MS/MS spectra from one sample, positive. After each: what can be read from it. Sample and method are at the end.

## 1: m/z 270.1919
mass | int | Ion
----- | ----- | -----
70.0678 | 7.5 | 
85.0381 | 4.7 | 
86.0985 | 5.5 | 
98.0616 | 25.9 | 
138.0538 | 8.0 | 
138.1279 | 12.1 | C9H16N+
141.1030 | 5.9 | C7H13N2O+
166.1225 | 17.3 | C10H16NO+
183.1472 | 59.2 | 
206.0868 | 8.8 | 
211.1134 | 4.8 | 
211.1439 | 100.0 | C11H19N2O2+ (CH5N3 lost)
253.1620 | 10.5 | 
270.1936 | 47.8 | precursor
Result: Likely formula C12H23N5O2 ([M+H]+, ion C12H24N5O2+). Class: Carboxylic acids and derivatives. Estimated probability 0.96. tR 137 s.
Ranked candidates for C12H23N5O2 [M+H]+: cyclo(L-Leu-Arg), CC(C)CC1NC(=O)C(CCCNC(=N)N)NC1=O (44%) | CCC(C)C1NC(=O)C(CCCNC(=N)N)NC1=O (in silico) (7%) | none of these (49%)

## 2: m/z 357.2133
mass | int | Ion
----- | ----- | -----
69.0722 | 8.2 | 
70.0669 | 10.4 | 
83.0619 | 5.5 | 
84.0455 | 18.6 | C4H6NO+
86.0976 | 100.0 | C5H12N+
116.0709 | 16.3 | C5H10NO2+
131.1176 | 35.1 | C6H15N2O+
166.0850 | 21.0 | 
208.0951 | 24.5 | C9H12N4O2+•
214.1543 | 5.5 | C10H20N3O2+
225.1221 | 30.2 | 
226.1169 | 33.4 | 
227.1011 | 26.1 | 
242.1487 | 49.9 | C11H20N3O3+
Result: Likely formula C16H28N4O5 ([M+H]+, ion C16H29N4O5+). Estimated probability 0.93. tR 137 s.
Ranked candidates for C16H28N4O5 [M+H]+: Ile-Gln-Pro, CCC(C)C(N)C(=O)NC(CCC(N)=O)C(=O)N1CCCC1C(=O)O (29%) | Leu-Gln-Pro, CC(C)CC(N)C(=O)NC(CCC(N)=O)C(=O)N1CCCC1C(=O)O (6%) | none of these (65%)

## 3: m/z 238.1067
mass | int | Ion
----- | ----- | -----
77.0395 | 8.6 | C6H5+
91.0555 | 11.5 | C7H7+
101.0395 | 13.0 | C8H5+
117.0591 | 7.8 | 
128.0498 | 73.5 | C9H6N+
130.0645 | 18.0 | C9H8N+
132.0812 | 26.6 | C9H10N+
146.0609 | 38.9 | C9H8NO+ (C3H8O3 lost)
156.0439 | 58.6 | C10H6NO+ (C2H10O3 lost)
172.0405 | 19.9 | C10H6NO2+ (C2H10O2 lost)
174.0556 | 100.0 | C10H8NO2+ (C2H8O2 lost)
192.1041 | 6.5 | 
202.0502 | 24.7 | 
238.1090 | 7.6 | precursor
Result: Likely formula C12H15NO4 ([M+H]+, ion C12H16NO4+). Estimated probability 0.81. tR 136 s.

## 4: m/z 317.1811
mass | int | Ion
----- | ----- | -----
70.0663 | 35.8 | C4H8N+
75.0557 | 61.5 | C2H7N2O+
84.0459 | 90.8 | 
86.0985 | 71.7 | 
116.0700 | 34.9 | C5H10NO2+
129.0656 | 51.4 | C5H9N2O2+
141.0659 | 47.5 | C6H9N2O2+
152.0337 | 100.0 | C7H6NO3+
169.0610 | 85.5 | C7H9N2O3+
186.0871 | 67.0 | C7H12N3O3+
243.1318 | 80.6 | 
254.1414 | 39.2 | 
269.1034 | 34.0 | 
271.1132 | 40.5 | 
Result: Likely formula C13H24N4O5 ([M+H]+, ion C13H25N4O5+). Estimated probability 0.94. tR 141 s.

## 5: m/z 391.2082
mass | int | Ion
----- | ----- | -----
84.0809 | 13.2 | C5H10N+
86.0986 | 14.4 | 
130.0868 | 10.8 | C6H12NO2+
149.0225 | 53.9 | C8H5O3+
164.1064 | 21.0 | C10H14NO+
183.1491 | 37.0 | C10H19N2O+
212.1249 | 19.9 | 
229.1566 | 13.1 | C11H21N2O3+
230.1371 | 89.8 | 
307.1626 | 84.6 | 
337.1787 | 12.8 | C17H25N2O5+ (3 H2O lost)
355.1857 | 100.0 | C17H27N2O6+ (2 H2O lost)
373.1978 | 33.1 | C17H29N2O7+ (H2O lost)
391.2083 | 13.7 | precursor
Result: Likely formula C17H30N2O8 ([M+H]+, ion C17H31N2O8+). Class: Carboxylic acids and derivatives. Estimated probability 0.94. tR 141 s.
Ranked candidates for C17H30N2O8 [M+H]+: CC(C)CC(NCC(=O)C(O)C(O)C(O)CO)C(=O)N1CCCC1C(=O)O (in silico) (15%) | none of these (85%)

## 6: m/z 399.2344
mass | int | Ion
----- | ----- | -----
70.0664 | 6.6 | 
84.0456 | 4.1 | C4H6NO+
86.0974 | 8.2 | C5H12N+
112.0884 | 2.2 | 
115.0842 | 2.1 | 
116.0713 | 5.1 | C5H10NO2+
129.0662 | 5.0 | C5H9N2O2+
156.1103 | 2.4 | 
158.0901 | 18.8 | 
175.1193 | 9.5 | C6H15N4O2+
197.1266 | 21.7 | C8H15N5O+•
225.1250 | 2.9 | C11H17N2O3+
382.2140 | 2.8 | 
399.2355 | 100.0 | precursor
Result: Likely formula C17H30N6O5 ([M+H]+, ion C17H31N6O5+). Estimated probability 0.96. tR 139 s.
Ranked candidates for C17H30N6O5 [M+H]+: CC(C)CC(NC(=O)C1CCC(=O)N1)C(=O)NC(CCCN=C(N)N)C(=O)O (45%) | Pyroglutamylisoleucylarginine, CCC(C)C(NC(=O)C1CCC(=O)N1)C(=O)NC(CCCN=C(N)N)C(=O)O (12%) | none of these (43%)

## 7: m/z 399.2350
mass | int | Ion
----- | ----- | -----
70.0671 | 9.3 | 
84.0453 | 5.3 | C4H6NO+
86.0981 | 9.3 | 
112.0875 | 3.5 | C5H10N3+
116.0714 | 6.8 | C5H10NO2+
129.0661 | 7.0 | C5H9N2O2+
158.0923 | 24.4 | C6H12N3O2+
175.1184 | 15.5 | C6H15N4O2+
197.1288 | 22.3 | C10H17N2O2+
311.2066 | 4.2 | C15H27N4O3+ (C2H4N2O2 lost)
339.1988 | 3.9 | 
357.2104 | 3.7 | 
382.2032 | 6.1 | 
399.2349 | 100.0 | precursor
Result: Likely formula C17H30N6O5 ([M+H]+, ion C17H31N6O5+). Class: Polypeptides. Estimated probability 0.98. tR 138 s.
Ranked candidates for C17H30N6O5 [M+H]+: CC(C)CC(NC(=O)C1CCC(=O)N1)C(=O)NC(CCCN=C(N)N)C(=O)O (45%) | Pyroglutamylisoleucylarginine, CCC(C)C(NC(=O)C1CCC(=O)N1)C(=O)NC(CCCN=C(N)N)C(=O)O (12%) | none of these (43%)

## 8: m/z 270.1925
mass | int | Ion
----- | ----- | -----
70.0668 | 9.7 | 
86.0970 | 8.2 | C5H12N+
98.0607 | 36.4 | C5H8NO+
110.0607 | 9.4 | C6H8NO+
113.1074 | 7.8 | C6H13N2+
138.1266 | 16.9 | 
141.1016 | 14.6 | C7H13N2O+
166.1213 | 17.8 | C8H14N4+•
182.1652 | 5.8 | C10H20N3+ (C2H4N2O2 lost)
183.1484 | 83.5 | 
210.1583 | 5.5 | 
211.1432 | 100.0 | 
253.1639 | 19.4 | 
270.1919 | 49.5 | precursor
Result: Likely formula C12H23N5O2 ([M+H]+, ion C12H24N5O2+). Class: Carboxylic acids and derivatives. Estimated probability 0.99. tR 142 s.
Ranked candidates for C12H23N5O2 [M+H]+: cyclo(L-Leu-Arg), CC(C)CC1NC(=O)C(CCCNC(=N)N)NC1=O (44%) | CCC(C)C1NC(=O)C(CCCNC(=N)N)NC1=O (in silico) (7%) | none of these (49%)

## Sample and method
Source given for the study: vinegar
Mass spectrometer: Agilent 5977B,  TripleTOF5600
Material: commercial vinegar
Dataset: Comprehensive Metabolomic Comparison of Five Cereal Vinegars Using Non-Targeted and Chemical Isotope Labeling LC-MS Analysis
